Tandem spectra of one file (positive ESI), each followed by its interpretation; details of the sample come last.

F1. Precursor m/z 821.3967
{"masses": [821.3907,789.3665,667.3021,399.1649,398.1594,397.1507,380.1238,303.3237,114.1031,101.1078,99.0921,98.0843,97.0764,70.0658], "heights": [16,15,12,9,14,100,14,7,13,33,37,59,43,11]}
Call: Likely formula C43H56N4O12 ([M+H]+, ion C43H57N4O12+). Likely class: Naphthofurans. Confidence 0.97. It comes off at 403 s.
Annotated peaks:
- 821.3907 C43H57N4O12+ precursor
- 399.1649 C19H27O9+
- 398.1594 C22H24NO6+
- 380.1238 C20H18N3O5+
- 114.1031 C5H12N3+
- 101.1078 C5H13N2+
- 99.0921 C5H11N2+
- 97.0764 C5H9N2+
- 70.0658 C4H8N+
Possible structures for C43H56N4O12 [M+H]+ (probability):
- COC1C=COC2(C)Oc3c(C)c(O)c4c(c3C2=O)C(=O)C(C=NN2CCN(C)CC2)=C(NC(=O)C(C)=CC=CC(C)C(O)C(C)C(O)C(C)C(OC(C)=O)C1C)C4=O 0.30
- COC1C=COC2(C)OC3C#CC(=O)c4c(O)c(c(C=NN5CCN(C)CC5)c(O)c4C3=C2O)NC(=O)C(C)=CC=CC(C)C(O)C(C)C(O)C(C)C(OC(C)=O)C1C 0.04
- COC1C=COC2(C)Oc3c(C)c(O)c4c(O)c(c(C=NN=CN5CCCC5)c(O)c4c3C2=O)NC(=O)C(C)=CC=CC(C)C(O)C(C)C(O)C(C)C(OC(C)=O)C1C 0.03
- other 0.63

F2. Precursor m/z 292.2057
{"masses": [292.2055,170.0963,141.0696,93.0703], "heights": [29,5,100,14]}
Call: [M+H]+ of Terbinafine (C21H25N); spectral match. CN(CC=CC#CC(C)(C)C)Cc1cccc2ccccc12 A positional isomer or stereoisomer could give the same spectrum. It comes off at 398 s.
Annotated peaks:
- 292.2055 C21H26N+ precursor
- 170.0963 C12H12N+ (*N(C)Cc1cccc2ccccc12)
- 141.0696 C11H9+ (*Cc1cccc2ccccc12)
- 93.0703 C7H9+

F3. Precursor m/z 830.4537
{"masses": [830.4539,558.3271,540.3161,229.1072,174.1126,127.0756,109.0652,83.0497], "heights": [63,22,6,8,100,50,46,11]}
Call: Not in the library, but it fragments like Turimycin H-5 (COC1C(O)CC(=O)OC(C)CC=CC=CC(O)C(C)CC(CC=O)C1OC1OC(C)C(OC2CC(C)(O)C(OC(=O)CC(C)C)C(C)O2)C(N(C)C)C1O) offset by +43.9898 = +CO2. That gives C41H67NO16 ([M+H]+). Treat the relationship as a lead only. It comes off at 376 s.
Annotated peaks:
- 830.4539 C41H68NO16+ precursor
- 558.3271 C28H48NO10+
- 540.3161 C28H46NO9+
- 229.1072 C11H17O5+
- 174.1126 C8H16NO3+
- 127.0756 C7H11O2+
- 109.0652 C7H9O+
- 83.0497 C5H7O+

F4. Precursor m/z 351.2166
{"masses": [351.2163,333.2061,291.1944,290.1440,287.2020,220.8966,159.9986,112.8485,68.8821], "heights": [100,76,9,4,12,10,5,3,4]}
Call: Composition C20H31O5+; not identified further. Confidence 0.99. It comes off at 408 s.
Annotated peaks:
- 351.2163 C20H31O5+ precursor
- 333.2061 C20H29O4+

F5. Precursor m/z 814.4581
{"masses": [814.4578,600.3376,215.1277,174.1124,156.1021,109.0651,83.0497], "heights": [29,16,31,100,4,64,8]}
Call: midecamycin, CCC(=O)OC1CC(=O)OC(C)CC=CC=CC(O)C(C)CC(CC=O)C(OC2OC(C)C(OC3CC(C)(O)C(OC(=O)CC)C(C)O3)C(N(C)C)C2O)C1OC or a close isomer (C41H67NO15, [M+H]+). Confidence 0.96. It comes off at 370 s.
Annotated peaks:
- 814.4578 C41H68NO15+ precursor
- 600.3376 C30H50NO11+
- 215.1277 C11H19O4+
- 174.1124 C8H16NO3+
- 156.1021 C8H14NO2+
- 109.0651 C7H9O+
- 83.0497 C5H7O+
Possible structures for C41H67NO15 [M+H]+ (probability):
- Leucomycin V, 3-acetate 4B-butanoate, CCCC(=O)OC1C(C)OC(OC2C(C)OC(OC3C(CC=O)CC(C)C(O)C=CC=CCC(C)OC(=O)CC(OC(C)=O)C3OC)C(O)C2N(C)C)CC1(C)O 0.12
- COC1C(OC(C)=O)CC(=O)OC(C)CC=CC=CC(O)C(C)CC(CC=O)C1OC1OC(C)C(OC2CC(C)(O)C(OC(=O)C(C)C)C(C)O2)C(N(C)C)C1O (in silico) 0.09
- midecamycin, CCC(=O)OC1CC(=O)OC(C)CC=CC=CC(O)C(C)CC(CC=O)C(OC2OC(C)C(OC3CC(C)(O)C(OC(=O)CC)C(C)O3)C(N(C)C)C2O)C1OC 0.09
- CCCC(=O)OC1C(C)OC(OC2C(C)OC(OC3C(CC=O)CC(C)C(OC(C)=O)C=CC=CCC(C)OC(=O)CC(O)C3OC)C(O)C2N(C)C)CC1(C)O 0.06
- other 0.64

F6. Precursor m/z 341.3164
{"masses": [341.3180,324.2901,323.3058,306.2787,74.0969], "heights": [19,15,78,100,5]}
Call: Composition C20H41N2O2+; not identified further. Confidence 1.00. It comes off at 422 s.
Annotated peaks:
- 341.3180 C20H41N2O2+ precursor
- 324.2901 C20H38NO2+
- 323.3058 C20H39N2O+
- 306.2787 C20H36NO+
- 74.0969 C4H12N+

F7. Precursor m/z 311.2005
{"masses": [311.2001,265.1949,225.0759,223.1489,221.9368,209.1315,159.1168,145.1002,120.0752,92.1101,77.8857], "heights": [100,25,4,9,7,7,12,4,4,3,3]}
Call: Composition C21H27O2+; not identified further. Confidence 0.95. It comes off at 422 s.
Annotated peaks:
- 311.2001 C21H27O2+ precursor
- 265.1949 C20H25+
- 223.1489 C17H19+
- 159.1168 C12H15+
Possible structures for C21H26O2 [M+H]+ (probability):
- Cc1ccc(C2OC(=O)C3C=C4C(C)(C)CCCC4(C)C32)cc1 0.12
- Cc1ccccc1C1OC(=O)C2C=C3C(C)(C)CCCC3(C)C21 0.04
- other 0.84

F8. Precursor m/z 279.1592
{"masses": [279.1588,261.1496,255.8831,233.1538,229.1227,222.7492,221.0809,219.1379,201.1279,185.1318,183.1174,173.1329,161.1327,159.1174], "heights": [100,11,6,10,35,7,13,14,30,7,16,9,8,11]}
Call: Likely formula C16H22O4 ([M+H]+, ion C16H23O4+). Confidence 0.86. It comes off at 404 s.
Annotated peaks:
- 279.1588 C16H23O4+ precursor
- 261.1496 C16H21O3+
- 233.1538 C15H21O2+
- 229.1227 C15H17O2+
- 221.0809 C12H13O4+
- 219.1379 C14H19O2+
- 201.1279 C14H17O+
- 185.1318 C14H17+
- 183.1174 C14H15+
- 173.1329 C13H17+
- 161.1327 C12H17+
- 159.1174 C12H15+

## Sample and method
Instrument: Q Exactive HF
Preparation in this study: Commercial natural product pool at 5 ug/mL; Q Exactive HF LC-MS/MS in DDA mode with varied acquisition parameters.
Sample metadata: material: commercial natural products pool; method: DDA, NCE 20; dose: 5 ug/mL
Title: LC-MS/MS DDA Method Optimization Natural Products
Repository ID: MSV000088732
